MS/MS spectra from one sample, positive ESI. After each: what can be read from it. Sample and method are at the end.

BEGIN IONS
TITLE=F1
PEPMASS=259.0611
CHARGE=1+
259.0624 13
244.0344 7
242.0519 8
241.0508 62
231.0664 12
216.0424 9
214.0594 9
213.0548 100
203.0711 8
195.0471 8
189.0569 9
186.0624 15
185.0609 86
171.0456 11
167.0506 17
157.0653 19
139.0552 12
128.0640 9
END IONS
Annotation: Ion formula C14H11O5+; adduct and structure open. tR 2.8 min.
Peak formulas, by exact mass: 139.0552 C11H7+ loss of C3H4O5; 157.0653 C11H9O+ loss of C3H2O4; 167.0506 C12H7O+ loss of C2H4O4; 171.0456 C11H7O2+ loss of C3H4O3; 185.0609 C12H9O2+ loss of C2H2O3; 189.0569 C11H9O3+ loss of C3H2O2; 195.0471 C13H7O2+ loss of CH2O2 + H2O; 203.0711 C12H11O3+ loss of C2O2; 213.0548 C13H9O3+ loss of CH2O2; 231.0664 C13H11O4+ loss of CO; 241.0508 C14H9O4+ loss of H2O; 259.0624 C14H11O5+ (precursor)

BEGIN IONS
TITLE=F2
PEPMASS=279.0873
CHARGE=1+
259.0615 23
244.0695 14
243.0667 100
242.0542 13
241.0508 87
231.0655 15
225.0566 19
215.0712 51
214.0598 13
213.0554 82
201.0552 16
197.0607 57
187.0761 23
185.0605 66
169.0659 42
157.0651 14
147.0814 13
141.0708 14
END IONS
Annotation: Ion C14H15O6+, likely [M+H]+ of C14H14O6; structure open. tR 2.9 min.
Peak formulas, by exact mass: 141.0708 C11H9+ loss of C3H6O6; 147.0814 C10H11O+ loss of C4H4O5; 157.0651 C11H9O+ loss of C3H6O5; 169.0659 C12H9O+ loss of C2H6O5; 185.0605 C12H9O2+ loss of C2H6O4; 187.0761 C12H11O2+ loss of C2H4O4; 197.0607 C13H9O2+ loss of CH6O4; 201.0552 C12H9O3+ loss of C2H6O3; 213.0554 C13H9O3+ loss of CH6O3; 215.0712 C13H11O3+ loss of CH2O2 + H2O; 225.0566 C14H9O3+ loss of 3 H2O; 231.0655 C13H11O4+ loss of CH4O2; 243.0667 C14H11O4+ loss of 2 H2O

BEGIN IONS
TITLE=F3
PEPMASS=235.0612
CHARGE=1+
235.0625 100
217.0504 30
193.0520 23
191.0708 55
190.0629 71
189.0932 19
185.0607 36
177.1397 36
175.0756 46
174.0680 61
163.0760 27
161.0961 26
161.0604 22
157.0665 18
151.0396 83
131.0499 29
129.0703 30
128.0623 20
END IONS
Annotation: Ion C12H11O5+, likely [M+H]+ of C12H10O5; structure open. tR 2.9 min.
Ranked candidates for C12H10O5 [M+H]+: COc1ccc2c(CC(=O)O)cc(=O)oc2c1 0.21; 2-(7-hydroxy-8-methyl-2-oxochromen-4-yl)acetic acid, Cc1c(O)ccc2c(CC(=O)O)cc(=O)oc12 0.04; 2-(5-hydroxy-7-methyl-2-oxochromen-4-yl)acetic acid, Cc1cc(O)c2c(CC(=O)O)cc(=O)oc2c1 0.04; none of these 0.71
Peak formulas, by exact mass: 129.0703 C10H9+ loss of C2H2O5; 131.0499 C9H7O+ loss of C3H4O4; 151.0396 C8H7O3+ loss of C4H4O2; 157.0665 C11H9O+ loss of CH2O4; 161.0604 C10H9O2+ loss of C2H2O3; 163.0760 C10H11O2+ loss of C2O3; 191.0708 C11H11O3+ loss of CO2; 193.0520 C10H9O4+ loss of C2H2O; 217.0504 C12H9O4+ loss of H2O; 235.0625 C12H11O5+ (precursor)

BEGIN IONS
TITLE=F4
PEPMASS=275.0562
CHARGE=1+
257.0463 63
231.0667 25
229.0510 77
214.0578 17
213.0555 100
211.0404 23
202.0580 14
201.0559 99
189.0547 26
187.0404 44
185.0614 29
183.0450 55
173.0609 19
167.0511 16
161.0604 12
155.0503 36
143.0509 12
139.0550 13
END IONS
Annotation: Ion C14H11O6+, likely [M+H]+ of C14H10O6; structure open. tR 2.9 min.
Peak formulas, by exact mass: 139.0550 C11H7+ loss of C3H4O6; 143.0509 C10H7O+ loss of C4H4O5; 155.0503 C11H7O+ loss of C3H4O5; 161.0604 C10H9O2+ loss of C4H2O4; 167.0511 C12H7O+ loss of C2H4O5; 173.0609 C11H9O2+ loss of C3H2O4; 183.0450 C12H7O2+ loss of C2H4O4; 185.0614 C12H9O2+ loss of C2H2O4; 187.0404 C11H7O3+ loss of C3H4O3; 189.0547 C11H9O3+ loss of C3H2O3; 201.0559 C12H9O3+ loss of C2H2O3; 211.0404 C13H7O3+ loss of CH2O2 + H2O; 213.0555 C13H9O3+ loss of CH2O3; 229.0510 C13H9O4+ loss of CH2O2; 231.0667 C13H11O4+ loss of CO2; 257.0463 C14H9O5+ loss of H2O

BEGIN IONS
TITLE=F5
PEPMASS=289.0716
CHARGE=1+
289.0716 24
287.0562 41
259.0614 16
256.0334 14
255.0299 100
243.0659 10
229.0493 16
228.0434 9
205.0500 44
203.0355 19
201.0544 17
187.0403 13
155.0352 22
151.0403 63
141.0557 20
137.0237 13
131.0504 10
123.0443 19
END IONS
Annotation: Ion formula C15H13O6+; adduct and structure open. tR 3.0 min.
Peak formulas, by exact mass: 131.0504 C9H7O+ loss of C6H6O5; 137.0237 C7H5O3+ loss of C8H8O3; 141.0557 C7H9O3+ loss of C8H4O3; 151.0403 C8H7O3+ loss of C7H6O3; 155.0352 C7H7O4+ loss of C8H6O2; 187.0403 C11H7O3+ loss of C4H6O3; 201.0544 C12H9O3+ loss of C3H4O3; 203.0355 C11H7O4+ loss of C4H6O2; 205.0500 C11H9O4+ loss of C4H4O2; 229.0493 C13H9O4+ loss of C2H4O2; 243.0659 C14H11O4+ loss of CH2O2; 259.0614 C14H11O5+ loss of CH2O; 289.0716 C15H13O6+ (precursor)

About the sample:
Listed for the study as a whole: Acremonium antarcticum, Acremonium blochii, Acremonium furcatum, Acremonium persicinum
Instrument: impact HD
Preparation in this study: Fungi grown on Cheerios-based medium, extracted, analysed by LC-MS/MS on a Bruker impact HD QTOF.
Medium: Cheerios-based medium
Method: LC-MS/MS, Bruker impact HD
Title: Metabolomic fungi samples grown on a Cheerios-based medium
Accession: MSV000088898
